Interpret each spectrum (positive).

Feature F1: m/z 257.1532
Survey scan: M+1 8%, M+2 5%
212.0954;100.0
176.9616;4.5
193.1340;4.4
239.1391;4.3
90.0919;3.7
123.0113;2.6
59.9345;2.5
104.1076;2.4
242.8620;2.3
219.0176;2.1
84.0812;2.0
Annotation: Unassigned. Observed at 12.7 min. Energy setting: 35.

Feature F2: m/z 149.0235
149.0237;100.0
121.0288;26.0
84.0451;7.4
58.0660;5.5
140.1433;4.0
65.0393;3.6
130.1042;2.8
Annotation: Composition C8H5O3+; not identified further. Estimated probability 1.00. Observed at 12.7 min. Energy setting: 35.

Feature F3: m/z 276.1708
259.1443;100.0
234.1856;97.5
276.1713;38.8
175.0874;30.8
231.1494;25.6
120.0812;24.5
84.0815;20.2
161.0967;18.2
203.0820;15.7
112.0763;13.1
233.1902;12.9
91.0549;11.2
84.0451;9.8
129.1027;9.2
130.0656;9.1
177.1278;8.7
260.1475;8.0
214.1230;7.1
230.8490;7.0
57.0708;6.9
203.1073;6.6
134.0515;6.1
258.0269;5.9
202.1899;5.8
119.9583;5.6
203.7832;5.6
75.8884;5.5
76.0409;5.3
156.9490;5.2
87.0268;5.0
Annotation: Composition C15H22N3O2+; not identified further. Likely class: Carboxylic acids and derivatives. Estimated probability 0.98. Observed at 12.7 min. Energy setting: 35.

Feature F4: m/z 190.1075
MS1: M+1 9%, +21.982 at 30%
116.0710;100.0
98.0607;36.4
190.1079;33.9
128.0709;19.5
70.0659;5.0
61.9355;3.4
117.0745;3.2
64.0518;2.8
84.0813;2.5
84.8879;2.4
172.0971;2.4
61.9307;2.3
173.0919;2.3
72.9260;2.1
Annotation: Composition C8H16NO4+; not identified further. Likely class: Carboxylic acids and derivatives. Estimated probability 1.00. Observed at 12.7 min. Energy setting: 35.

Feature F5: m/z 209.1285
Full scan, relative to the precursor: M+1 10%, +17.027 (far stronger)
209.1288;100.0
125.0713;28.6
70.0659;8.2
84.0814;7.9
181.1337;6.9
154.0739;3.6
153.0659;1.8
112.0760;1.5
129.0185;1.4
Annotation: Composition C11H17N2O2+; not identified further. Likely class: Carboxylic acids and derivatives. Estimated probability 0.99. Observed at 12.6 min. Energy setting: 35.

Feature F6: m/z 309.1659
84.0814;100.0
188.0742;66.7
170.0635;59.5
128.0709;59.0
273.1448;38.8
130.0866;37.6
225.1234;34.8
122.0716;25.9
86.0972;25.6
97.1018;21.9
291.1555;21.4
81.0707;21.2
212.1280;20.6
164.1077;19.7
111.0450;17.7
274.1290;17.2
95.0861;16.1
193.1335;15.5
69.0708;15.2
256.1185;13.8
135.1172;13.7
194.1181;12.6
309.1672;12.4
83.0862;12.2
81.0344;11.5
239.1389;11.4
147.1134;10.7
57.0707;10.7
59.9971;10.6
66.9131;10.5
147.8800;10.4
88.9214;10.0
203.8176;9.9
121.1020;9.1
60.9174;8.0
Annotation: C12H25N2O7+; most likely C12H24N2O7 as [M+H]+. No structure assigned. Estimated probability 0.96. Observed at 12.7 min. Energy setting: 35.
Candidates for C12H24N2O7 [M+H]+, with the chance of each: fructosyl-lysine, NC(CCCCNCC(=O)C(O)C(O)C(O)CO)C(=O)O: 35%; NCCCCC(NCC(=O)C(O)C(O)C(O)CO)C(=O)O: 6%; something else: 59%

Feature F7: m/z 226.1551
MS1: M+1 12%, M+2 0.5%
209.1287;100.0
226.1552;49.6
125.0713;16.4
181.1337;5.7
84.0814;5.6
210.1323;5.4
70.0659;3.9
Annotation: C11H20N3O2+; most likely C11H19N3O2 as [M+H]+. No structure assigned. Likely class: Carboxylic acids and derivatives. Estimated probability 0.98. Observed at 12.8 min. Energy setting: 35.
Candidates for C11H19N3O2 [M+H]+, with the chance of each: NCCCCC1NC(=O)C2CCCN2C1=O: 40%; something else: 60%

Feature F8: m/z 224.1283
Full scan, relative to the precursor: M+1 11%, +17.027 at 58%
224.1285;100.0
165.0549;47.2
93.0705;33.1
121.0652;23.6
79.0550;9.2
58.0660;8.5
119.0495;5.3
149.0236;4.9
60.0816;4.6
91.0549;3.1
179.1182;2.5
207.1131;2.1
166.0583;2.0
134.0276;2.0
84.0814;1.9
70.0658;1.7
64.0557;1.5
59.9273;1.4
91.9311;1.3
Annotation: Composition C12H18NO3+; not identified further. Estimated probability 1.00. Observed at 12.7 min. Energy setting: 35.
Candidates for C12H18NO3 [M]+, with the chance of each: tyrosine betaine, C[N+](C)(C)C(Cc1ccc(O)cc1)C(=O)O: 10%; C[N+](C)(C)CC(OC(=O)O)c1ccccc1 (in silico): 5%; something else: 85%

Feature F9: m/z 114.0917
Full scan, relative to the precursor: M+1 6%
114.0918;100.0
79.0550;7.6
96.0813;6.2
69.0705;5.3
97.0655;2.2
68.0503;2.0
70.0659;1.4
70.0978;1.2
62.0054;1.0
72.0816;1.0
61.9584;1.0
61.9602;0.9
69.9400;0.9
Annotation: Composition C6H12NO+; not identified further. Estimated probability 1.00. Observed at 12.6 min. Energy setting: 35.

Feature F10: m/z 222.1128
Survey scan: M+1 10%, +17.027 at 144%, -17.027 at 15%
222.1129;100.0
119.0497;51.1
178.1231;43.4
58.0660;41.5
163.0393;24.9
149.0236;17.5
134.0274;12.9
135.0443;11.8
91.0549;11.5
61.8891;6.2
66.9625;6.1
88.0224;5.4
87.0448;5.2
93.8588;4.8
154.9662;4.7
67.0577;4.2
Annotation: Composition C12H16NO3+; not identified further. Estimated probability 1.00. Observed at 12.7 min. Energy setting: 35.
Candidates for C12H16NO3 [M]+, with the chance of each: C[N+](C)(C)CC(=O)c1ccc(C(=O)O)cc1 (in silico): 9%; C[N+](C)(C)C(C(=O)O)C(=O)c1ccccc1 (in silico): 7%; something else: 84%

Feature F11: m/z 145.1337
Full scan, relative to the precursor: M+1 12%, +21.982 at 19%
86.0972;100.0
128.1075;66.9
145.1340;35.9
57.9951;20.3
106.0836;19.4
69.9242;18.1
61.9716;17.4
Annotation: Composition C7H17N2O+; not identified further. Estimated probability 0.98. Observed at 12.7 min. Energy setting: 35.

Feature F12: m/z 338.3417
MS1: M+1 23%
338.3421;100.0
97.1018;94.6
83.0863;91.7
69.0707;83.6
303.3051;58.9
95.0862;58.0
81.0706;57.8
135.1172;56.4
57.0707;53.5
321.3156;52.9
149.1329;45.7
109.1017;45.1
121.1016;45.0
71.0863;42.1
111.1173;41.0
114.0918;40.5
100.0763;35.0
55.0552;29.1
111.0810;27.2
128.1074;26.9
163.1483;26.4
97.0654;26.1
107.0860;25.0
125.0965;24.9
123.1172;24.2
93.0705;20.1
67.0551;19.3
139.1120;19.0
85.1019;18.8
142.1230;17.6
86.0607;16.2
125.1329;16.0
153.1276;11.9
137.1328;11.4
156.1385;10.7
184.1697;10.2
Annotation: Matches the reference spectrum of FA 22:1 amide: C22H43NO, ion [M+H]+. The chain is known only by its carbons and double bonds. Class: fatty acid amide. Observed at 12.8 min. Energy setting: 35.

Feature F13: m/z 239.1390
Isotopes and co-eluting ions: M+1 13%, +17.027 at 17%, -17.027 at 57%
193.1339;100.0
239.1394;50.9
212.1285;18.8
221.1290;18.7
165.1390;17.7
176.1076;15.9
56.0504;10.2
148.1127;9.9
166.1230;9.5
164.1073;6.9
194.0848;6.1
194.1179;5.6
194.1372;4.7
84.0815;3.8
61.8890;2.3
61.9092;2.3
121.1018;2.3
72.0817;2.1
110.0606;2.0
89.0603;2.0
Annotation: Composition C12H19N2O3+; not identified further. Likely class: Carboxylic acids and derivatives. Estimated probability 0.98. Observed at 12.7 min. Energy setting: 35.

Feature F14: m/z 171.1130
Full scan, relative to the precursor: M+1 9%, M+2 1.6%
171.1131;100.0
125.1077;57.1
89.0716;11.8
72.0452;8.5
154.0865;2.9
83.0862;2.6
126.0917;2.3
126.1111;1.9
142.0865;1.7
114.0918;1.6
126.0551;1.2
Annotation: Composition C8H15N2O2+; not identified further. Estimated probability 0.99. Observed at 12.7 min. Energy setting: 35.

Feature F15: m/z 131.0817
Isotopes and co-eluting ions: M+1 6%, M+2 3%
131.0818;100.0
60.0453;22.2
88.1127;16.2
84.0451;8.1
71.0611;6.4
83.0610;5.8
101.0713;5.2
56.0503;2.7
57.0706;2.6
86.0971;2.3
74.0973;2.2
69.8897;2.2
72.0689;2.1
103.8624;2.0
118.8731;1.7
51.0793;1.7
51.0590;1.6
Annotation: Composition C5H11N2O2+; not identified further. Estimated probability 0.94. Observed at 12.7 min. Energy setting: 35.

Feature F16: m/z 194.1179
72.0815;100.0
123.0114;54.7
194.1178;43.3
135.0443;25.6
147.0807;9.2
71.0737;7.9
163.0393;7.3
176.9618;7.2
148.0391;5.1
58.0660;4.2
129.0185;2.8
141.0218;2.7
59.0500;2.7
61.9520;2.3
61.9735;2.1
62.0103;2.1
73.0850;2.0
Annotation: Composition C11H16NO2+; not identified further. Estimated probability 1.00. Observed at 12.7 min. Energy setting: 35.

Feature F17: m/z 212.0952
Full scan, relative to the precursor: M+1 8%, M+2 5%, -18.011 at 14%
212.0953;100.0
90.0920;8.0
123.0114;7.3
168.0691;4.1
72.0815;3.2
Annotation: Composition C7H18NO4S+; not identified further. Likely class: Organic sulfonic acids and derivatives. Estimated probability 1.00. Observed at 12.6 min. Energy setting: 35.
Candidates for C7H17NO4S [M+H]+, with the chance of each: C[N+](C)(CCO)CCCS(=O)(=O)[O-]: 30%; something else: 70%

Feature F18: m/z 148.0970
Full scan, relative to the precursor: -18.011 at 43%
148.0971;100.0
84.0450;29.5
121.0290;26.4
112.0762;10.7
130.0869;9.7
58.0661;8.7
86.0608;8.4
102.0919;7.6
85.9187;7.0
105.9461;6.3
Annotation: Composition C6H14NO3+; not identified further. Estimated probability 1.00. Observed at 12.6 min. Energy setting: 35.

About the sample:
Species: Bacteroides thetaiotaomicron
Mass spectrometer: Thermo Q-Exactive HF
Study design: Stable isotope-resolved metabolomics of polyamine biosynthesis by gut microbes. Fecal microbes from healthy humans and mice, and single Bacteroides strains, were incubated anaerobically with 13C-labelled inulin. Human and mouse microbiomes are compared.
This injection: treatment: 13C-labelled inulin tracer; time: 24 h; material: microbial cells; method: HILIC-HRMS; strain: ATCC 29148
Data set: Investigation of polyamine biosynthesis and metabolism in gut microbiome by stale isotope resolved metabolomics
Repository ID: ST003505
